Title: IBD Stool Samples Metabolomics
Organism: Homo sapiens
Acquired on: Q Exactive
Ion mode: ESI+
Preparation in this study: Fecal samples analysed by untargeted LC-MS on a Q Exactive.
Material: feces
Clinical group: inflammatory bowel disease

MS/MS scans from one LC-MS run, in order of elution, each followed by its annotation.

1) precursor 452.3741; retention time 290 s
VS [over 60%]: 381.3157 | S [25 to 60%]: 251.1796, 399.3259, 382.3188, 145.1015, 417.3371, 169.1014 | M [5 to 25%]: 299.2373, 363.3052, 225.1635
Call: Ion C27H50NO4+, likely [M+NH4]+ of C27H46O4; structure open. (p = 0.90).
Possible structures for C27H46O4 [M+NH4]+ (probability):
CC(CO)CCCC(C)C1CCC2C3C(O)C=C4CC(O)CCC4(C)C3CC(O)C12C (0.08)
5-Cholestene-3beta,7alpha,12alpha,25-tetrol, CC(CCCC(C)(C)O)C1CCC2C3C(O)C=C4CC(O)CCC4(C)C3CC(O)C12C (0.05)
something else (0.87)
Annotated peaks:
417.3371 C27H45O3+
399.3259 C27H43O2+
381.3157 C27H41O+
363.3052 C27H39+
225.1635 C17H21+
169.1014 C13H13+
145.1015 C11H13+

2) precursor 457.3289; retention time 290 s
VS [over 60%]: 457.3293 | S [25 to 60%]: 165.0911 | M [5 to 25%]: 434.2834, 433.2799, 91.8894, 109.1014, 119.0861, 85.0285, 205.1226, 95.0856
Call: Ion formula C27H46NaO4+; adduct and structure open. This ion alone may not settle the call. (p = 0.95).
Annotated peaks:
457.3293 C27H46NaO4+ (precursor)
205.1226 C13H17O2+
165.0911 C10H13O2+
119.0861 C9H11+
109.1014 C8H13+
95.0856 C7H11+
85.0285 C4H5O2+

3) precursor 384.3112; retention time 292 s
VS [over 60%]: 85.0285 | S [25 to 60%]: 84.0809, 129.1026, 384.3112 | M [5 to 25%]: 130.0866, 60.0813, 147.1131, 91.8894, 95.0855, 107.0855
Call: Ion formula C22H42NO4+; adduct and structure open. Likely class: Fatty Acyls. (p = 1.00).
Annotated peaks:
384.3112 C22H42NO4+ (precursor)
130.0866 C6H12NO2+
107.0855 C8H11+
95.0855 C7H11+
85.0285 C4H5O2+
84.0809 C5H10N+
60.0813 C3H10N+

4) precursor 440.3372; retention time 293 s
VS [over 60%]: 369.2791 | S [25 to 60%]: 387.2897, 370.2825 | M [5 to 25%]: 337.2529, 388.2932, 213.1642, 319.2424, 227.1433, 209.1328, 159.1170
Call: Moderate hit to Cholic Acid, Methyl Ester, COC(=O)CCC(C)C1CCC2C3C(O)CC4CC(O)CCC4(C)C3CC(O)C12C; C25H42O5 as [M+NH4]+. The formula is firmer than the structure.
Annotated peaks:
387.2897 C25H39O3+
369.2791 C25H37O2+
337.2529 C24H33O+
213.1642 C16H21+
209.1328 C16H17+
159.1170 C12H15+

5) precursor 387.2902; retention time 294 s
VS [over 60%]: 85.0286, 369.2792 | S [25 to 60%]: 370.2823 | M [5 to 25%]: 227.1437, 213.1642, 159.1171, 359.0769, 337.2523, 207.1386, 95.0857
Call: Ion formula C25H39O3+; adduct and structure open. Likely class: Steroids and steroid derivatives. (p = 1.00) Possibly an in-source product of 4.
Annotated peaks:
369.2792 C25H37O2+
337.2523 C24H33O+
227.1437 C16H19O+
213.1642 C16H21+
207.1386 C13H19O2+
159.1171 C12H15+
95.0857 C7H11+
85.0286 C4H5O2+

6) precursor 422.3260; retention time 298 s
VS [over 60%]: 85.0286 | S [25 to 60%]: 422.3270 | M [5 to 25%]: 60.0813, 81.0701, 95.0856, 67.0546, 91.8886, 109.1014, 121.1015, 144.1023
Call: Ion formula C25H44NO4+; adduct and structure open. Likely class: Fatty Acyls. (p = 1.00).
Annotated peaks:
422.3270 C25H44NO4+ (precursor)
144.1023 C7H14NO2+
121.1015 C9H13+
109.1014 C8H13+
95.0856 C7H11+
85.0286 C4H5O2+
81.0701 C6H9+
67.0546 C5H7+
60.0813 C3H10N+

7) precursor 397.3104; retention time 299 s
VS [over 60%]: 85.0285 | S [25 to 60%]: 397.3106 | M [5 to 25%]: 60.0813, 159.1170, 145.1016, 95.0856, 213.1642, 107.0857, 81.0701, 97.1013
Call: Ion formula C27H41O2+; adduct and structure open. (p = 0.91).
Annotated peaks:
397.3106 C27H41O2+ (precursor)
213.1642 C16H21+
159.1170 C12H15+
145.1016 C11H13+
107.0857 C8H11+
97.1013 C7H13+
95.0856 C7H11+
85.0285 C4H5O2+
81.0701 C6H9+

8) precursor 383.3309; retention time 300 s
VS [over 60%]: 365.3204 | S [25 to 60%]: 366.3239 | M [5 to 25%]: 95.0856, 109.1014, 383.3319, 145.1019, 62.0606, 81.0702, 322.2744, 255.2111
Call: Ion formula C27H43O+; adduct and structure open. Likely class: Steroids and steroid derivatives. (p = 1.00).
Annotated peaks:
383.3319 C27H43O+ (precursor)
365.3204 C27H41+
255.2111 C19H27+
145.1019 C11H13+
109.1014 C8H13+
95.0856 C7H11+
81.0702 C6H9+

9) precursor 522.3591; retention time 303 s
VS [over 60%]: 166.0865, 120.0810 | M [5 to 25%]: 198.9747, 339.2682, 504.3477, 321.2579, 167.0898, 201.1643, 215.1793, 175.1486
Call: Neutral formula C33H49NO5 ([M+H-H2O]+); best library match Phenylalanine conjugated chenodeoxycholic acid, SMILES CC(CCC(=O)NC(Cc1ccccc1)C(=O)O)C1CCC2C3C(O)CC4CC(O)CCC4(C)C3CCC12C. The spectrum does not separate it from Phe-HDCA (CC(CCC(=O)NC(Cc1ccccc1)C(=O)O)C1CCC2C3CC(O)C4CC(O)CCC4(C)C3CCC12C).
Annotated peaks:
504.3477 C33H46NO3+
339.2682 C24H35O+
321.2579 C24H33+
215.1793 C16H23+
201.1643 C15H21+
175.1486 C13H19+
166.0865 C9H12NO2+
120.0810 C8H10N+

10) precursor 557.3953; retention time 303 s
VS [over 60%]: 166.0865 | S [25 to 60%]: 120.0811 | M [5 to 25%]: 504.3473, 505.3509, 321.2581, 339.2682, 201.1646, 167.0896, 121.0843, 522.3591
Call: Ion C33H53N2O5+, likely [M+NH4]+ of C33H49NO5; structure open. Likely class: Steroids and steroid derivatives. (p = 0.96).
Annotated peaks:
522.3591 C33H48NO4+
504.3473 C33H46NO3+
339.2682 C24H35O+
321.2581 C24H33+
201.1646 C15H21+
166.0865 C9H12NO2+
120.0811 C8H10N+

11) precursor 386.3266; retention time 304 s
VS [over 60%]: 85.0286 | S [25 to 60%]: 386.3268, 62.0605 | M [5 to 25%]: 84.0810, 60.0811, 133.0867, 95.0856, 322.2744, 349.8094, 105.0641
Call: Ion formula C22H44NO4+; adduct and structure open. (p = 0.98).
Annotated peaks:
386.3268 C22H44NO4+ (precursor)
322.2744 C20H36NO2+
95.0856 C7H11+
85.0286 C4H5O2+
84.0810 C5H10N+
62.0605 C2H8NO+
60.0811 C3H10N+

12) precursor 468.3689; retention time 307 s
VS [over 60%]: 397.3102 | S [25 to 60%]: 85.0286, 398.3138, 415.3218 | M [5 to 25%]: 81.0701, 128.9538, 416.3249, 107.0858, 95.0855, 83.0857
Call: acylcarnitine; CAR 20:2;O; C27H49NO5; [M+H]+. Only the carbons, unsaturation and extra oxygens of the chain are known.
Annotated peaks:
415.3218 C27H43O3+
397.3102 C27H41O2+
107.0858 C8H11+
95.0855 C7H11+
85.0286 C4H5O2+
83.0857 C6H11+
81.0701 C6H9+

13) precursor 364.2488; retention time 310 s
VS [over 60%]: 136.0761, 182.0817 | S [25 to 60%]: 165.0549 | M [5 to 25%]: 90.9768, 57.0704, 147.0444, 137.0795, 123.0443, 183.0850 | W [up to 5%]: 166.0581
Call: Neutral formula C21H33NO4 ([M+H]+); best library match N-Dodecanoyl-L-Tyrosine, SMILES C(C)CCCCCCCCCC(=O)NC(Cc1ccc(O)cc1)C(=O)O. Branching and double-bond position are not determined by this spectrum.
Annotated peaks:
182.0817 C9H12NO3+
165.0549 C9H9O3+
147.0444 C9H7O2+
136.0761 C8H10NO+
123.0443 C7H7O2+
57.0704 C4H9+

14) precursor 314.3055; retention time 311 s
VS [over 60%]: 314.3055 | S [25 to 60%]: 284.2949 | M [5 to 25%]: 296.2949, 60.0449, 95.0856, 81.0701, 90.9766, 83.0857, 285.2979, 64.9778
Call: Best ion formula, uncertain: C19H40NO2+. (p = 0.88).
Annotated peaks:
314.3055 C19H40NO2+ (precursor)
296.2949 C19H38NO+
284.2949 C18H38NO+
95.0856 C7H11+
83.0857 C6H11+
81.0701 C6H9+
60.0449 C2H6NO+

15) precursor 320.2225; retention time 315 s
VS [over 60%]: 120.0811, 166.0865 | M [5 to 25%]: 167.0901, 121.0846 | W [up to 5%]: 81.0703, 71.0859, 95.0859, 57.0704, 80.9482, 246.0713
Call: [M+H]+ of Phe-C10:0 (C19H29NO3); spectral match. CCCCCCCCCC(=O)NC(Cc1ccccc1)C(=O)O Isomers are not excluded.
Annotated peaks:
166.0865 C9H12NO2+
120.0811 C8H10N+ phenylalanine immonium
95.0859 C7H11+
81.0703 C6H9+
71.0859 C5H11+
57.0704 C4H9+

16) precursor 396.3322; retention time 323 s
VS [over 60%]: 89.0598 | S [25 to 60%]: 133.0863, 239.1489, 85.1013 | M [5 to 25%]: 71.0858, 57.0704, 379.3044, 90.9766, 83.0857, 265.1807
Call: Ion C20H46NO6+, likely [M+NH4]+ of C20H42O6; structure open. (p = 0.94).
Possible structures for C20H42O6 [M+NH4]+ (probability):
2-[2-[2-[2-(2-decoxyethoxy)ethoxy]ethoxy]ethoxy]ethanol, CCCCCCCCCCOCCOCCOCCOCCOCCO (0.52)
CCCCC(C)CCCCOCCOCCOCCOCCOCCO (0.06)
CCCCCCC(C)CCOCCOCCOCCOCCOCCO (0.05)
CC(C)CCCCCCCOCCOCCOCCOCCOCCO (0.04)
CCCCCC(C)CCCOCCOCCOCCOCCOCCO (0.04)
something else (0.29)
Annotated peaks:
239.1489 C10H23O6+
133.0863 C6H13O3+
89.0598 C4H9O2+
85.1013 C6H13+
83.0857 C6H11+
71.0858 C5H11+
57.0704 C4H9+

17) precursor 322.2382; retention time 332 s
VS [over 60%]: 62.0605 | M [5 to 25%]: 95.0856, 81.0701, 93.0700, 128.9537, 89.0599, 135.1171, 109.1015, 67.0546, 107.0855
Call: Ion formula C19H32NO3+; adduct and structure open. (p = 0.99).
Annotated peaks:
135.1171 C10H15+
109.1015 C8H13+
107.0855 C8H11+
95.0856 C7H11+
93.0700 C7H9+
81.0701 C6H9+
67.0546 C5H7+
62.0605 C2H8NO+

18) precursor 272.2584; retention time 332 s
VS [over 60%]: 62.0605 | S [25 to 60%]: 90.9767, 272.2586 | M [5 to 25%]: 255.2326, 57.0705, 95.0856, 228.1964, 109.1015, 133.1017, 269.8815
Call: Lipid: NAE 14:0 (C16H33NO2, [M+H]+).
Annotated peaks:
272.2586 C16H34NO2+ (precursor)
255.2326 C16H31O2+
228.1964 C13H26NO2+
133.1017 C10H13+
109.1015 C8H13+
95.0856 C7H11+
62.0605 C2H8NO+
57.0705 C4H9+

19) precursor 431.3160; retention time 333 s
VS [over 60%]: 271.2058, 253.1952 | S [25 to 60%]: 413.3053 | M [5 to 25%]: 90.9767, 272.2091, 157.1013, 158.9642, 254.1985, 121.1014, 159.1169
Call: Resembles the [M+H]+ spectrum of diosgenin (CC1CCC2(OC1)OC1CC3C4CC=C5CC(O)CCC5(C)C4CCC3(C)C1C2C, m/z 415.3207); the precursor differs by +O. That gives C27H42O4 ([M+H]+). The scaffold is a hypothesis.
Annotated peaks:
271.2058 C19H27O+
253.1952 C19H25+
159.1169 C12H15+
157.1013 C12H13+
121.1014 C9H13+

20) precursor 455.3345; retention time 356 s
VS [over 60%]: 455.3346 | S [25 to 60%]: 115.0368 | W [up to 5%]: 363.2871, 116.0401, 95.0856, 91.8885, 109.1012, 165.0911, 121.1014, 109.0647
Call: Ion C24H48NaO6+, likely [M+Na]+ of C24H48O6; structure open. (p = 0.96).
Annotated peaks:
455.3346 C24H48NaO6+ (precursor)
363.2871 C21H40NaO3+
115.0368 C3H8NaO3+
95.0856 C7H11+

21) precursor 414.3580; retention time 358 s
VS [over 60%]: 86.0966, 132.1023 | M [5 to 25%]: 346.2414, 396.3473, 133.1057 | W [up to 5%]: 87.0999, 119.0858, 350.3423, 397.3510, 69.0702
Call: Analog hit: 3-hydroxyhexadecanoyl leucine | CCCCCCCCCCCCCC(O)CC(=O)NC(CC(C)C)C(=O)O | [M+H]+ | delta +28.0313 | +C2H4. That gives C24H47NO4 ([M+H]+). Probably C2H4 more (chain two carbons longer, or two methyls); the site is not known. The formula is firmer than the structure.
Annotated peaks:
396.3473 C24H46NO3+
350.3423 C23H44NO+
132.1023 C6H14NO2+
86.0966 C5H12N+
69.0702 C5H9+

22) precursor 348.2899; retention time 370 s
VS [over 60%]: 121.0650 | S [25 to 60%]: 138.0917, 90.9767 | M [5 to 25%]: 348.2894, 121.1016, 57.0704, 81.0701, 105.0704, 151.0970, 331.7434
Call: Ion formula C22H38NO2+; adduct and structure open. Likely class: Phenols. (p = 1.00).
Annotated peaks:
348.2894 C22H38NO2+ (precursor)
138.0917 C8H12NO+
121.1016 C9H13+
121.0650 C8H9O+
105.0704 C8H9+
81.0701 C6H9+
57.0704 C4H9+

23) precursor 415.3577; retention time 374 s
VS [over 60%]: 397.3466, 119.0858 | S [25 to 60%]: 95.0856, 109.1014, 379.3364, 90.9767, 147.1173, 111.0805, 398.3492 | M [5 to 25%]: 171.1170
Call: Ion formula C28H47O2+; adduct and structure open. (p = 1.00).
Annotated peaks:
397.3466 C28H45O+
379.3364 C28H43+
171.1170 C13H15+
147.1173 C11H15+
119.0858 C9H11+
111.0805 C7H11O+
109.1014 C8H13+
95.0856 C7H11+

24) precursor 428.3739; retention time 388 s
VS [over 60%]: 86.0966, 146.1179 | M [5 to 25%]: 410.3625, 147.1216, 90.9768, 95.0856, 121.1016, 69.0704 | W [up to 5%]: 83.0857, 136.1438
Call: Ion formula C25H50NO4+; adduct and structure open. Likely class: Carboxylic acids and derivatives. (p = 1.00).
Annotated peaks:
410.3625 C25H48NO3+
146.1179 C7H16NO2+
121.1016 C9H13+
95.0856 C7H11+
86.0966 C5H12N+
83.0857 C6H11+
69.0704 C5H9+

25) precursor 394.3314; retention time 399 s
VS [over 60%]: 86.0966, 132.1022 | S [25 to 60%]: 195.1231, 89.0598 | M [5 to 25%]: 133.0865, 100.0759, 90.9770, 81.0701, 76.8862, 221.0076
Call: Ion C24H44NO3+, likely [M+H]+ of C24H43NO3; structure open. Likely class: Carboxylic acids and derivatives. (p = 0.94).
Annotated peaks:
132.1022 C6H14NO2+
100.0759 C5H10NO+
86.0966 C5H12N+
81.0701 C6H9+

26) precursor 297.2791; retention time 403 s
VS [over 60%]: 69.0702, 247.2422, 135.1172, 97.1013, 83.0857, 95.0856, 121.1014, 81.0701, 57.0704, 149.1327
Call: Ion formula C19H37O2+; adduct and structure open. (p = 1.00).
Annotated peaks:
247.2422 C18H31+
149.1327 C11H17+
135.1172 C10H15+
121.1014 C9H13+
97.1013 C7H13+
95.0856 C7H11+
83.0857 C6H11+
81.0701 C6H9+
69.0702 C5H9+
57.0704 C4H9+

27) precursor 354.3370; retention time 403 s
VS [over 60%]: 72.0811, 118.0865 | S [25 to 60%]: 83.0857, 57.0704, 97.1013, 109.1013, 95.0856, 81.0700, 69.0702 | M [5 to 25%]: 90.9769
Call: Best ion formula, uncertain: C22H44NO2+. (p = 0.89).
Annotated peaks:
118.0865 C5H12NO2+
109.1013 C8H13+
97.1013 C7H13+
95.0856 C7H11+
83.0857 C6H11+
81.0700 C6H9+
72.0811 C4H10N+
69.0702 C5H9+
57.0704 C4H9+

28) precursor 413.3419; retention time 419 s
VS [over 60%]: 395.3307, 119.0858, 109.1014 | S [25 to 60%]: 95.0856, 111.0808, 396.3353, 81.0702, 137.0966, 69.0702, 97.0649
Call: Ion C28H45O2+, likely [M+H]+ of C28H44O2; structure open. (p = 0.86).
Annotated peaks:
395.3307 C28H43O+
137.0966 C9H13O+
119.0858 C9H11+
111.0808 C7H11O+
109.1014 C8H13+
97.0649 C6H9O+
95.0856 C7H11+
81.0702 C6H9+
69.0702 C5H9+

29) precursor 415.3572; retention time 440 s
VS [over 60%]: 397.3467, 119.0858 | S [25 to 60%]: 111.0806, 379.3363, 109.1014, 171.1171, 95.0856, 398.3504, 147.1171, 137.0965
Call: Ion C28H47O2+, likely [M+H]+ of C28H46O2; structure open. (p = 0.88).
Annotated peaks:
397.3467 C28H45O+
379.3363 C28H43+
171.1171 C13H15+
147.1171 C11H15+
137.0965 C9H13O+
119.0858 C9H11+
111.0806 C7H11O+
109.1014 C8H13+
95.0856 C7H11+

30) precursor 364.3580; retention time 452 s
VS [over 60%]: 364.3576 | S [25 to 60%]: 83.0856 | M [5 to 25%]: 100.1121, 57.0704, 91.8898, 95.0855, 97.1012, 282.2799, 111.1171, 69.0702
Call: Ion formula C24H46NO+; adduct and structure open. (p = 1.00).
Annotated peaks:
364.3576 C24H46NO+ (precursor)
282.2799 C18H36NO+
111.1171 C8H15+
100.1121 C6H14N+
97.1012 C7H13+
95.0855 C7H11+
83.0856 C6H11+
69.0702 C5H9+
57.0704 C4H9+

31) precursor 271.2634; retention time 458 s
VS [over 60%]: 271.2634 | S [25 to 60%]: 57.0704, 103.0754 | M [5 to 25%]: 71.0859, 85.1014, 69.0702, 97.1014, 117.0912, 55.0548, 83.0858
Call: Ion C17H35O2+, likely [M+H]+ of C17H34O2; structure open. (p = 0.94).
Possible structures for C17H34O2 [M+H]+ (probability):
Methyl hexadecanoate, CCCCCCCCCCCCCCCC(=O)OC (0.36)
something else (0.64)
Annotated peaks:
271.2634 C17H35O2+ (precursor)
117.0912 C6H13O2+
103.0754 C5H11O2+
97.1014 C7H13+
85.1014 C6H13+
83.0858 C6H11+
71.0859 C5H11+
69.0702 C5H9+
57.0704 C4H9+
55.0548 C4H7+

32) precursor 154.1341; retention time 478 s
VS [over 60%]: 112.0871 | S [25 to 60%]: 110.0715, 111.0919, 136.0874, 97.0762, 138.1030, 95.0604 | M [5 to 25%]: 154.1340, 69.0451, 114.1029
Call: Ion formula C8H16N3+; adduct and structure open. (p = 1.00).
Annotated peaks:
154.1340 C8H16N3+ (precursor)
138.1030 C7H12N3+
114.1029 C5H12N3+
112.0871 C5H10N3+
111.0919 C6H11N2+
110.0715 C5H8N3+
97.0762 C5H9N2+
95.0604 C5H7N2+
69.0451 C3H5N2+
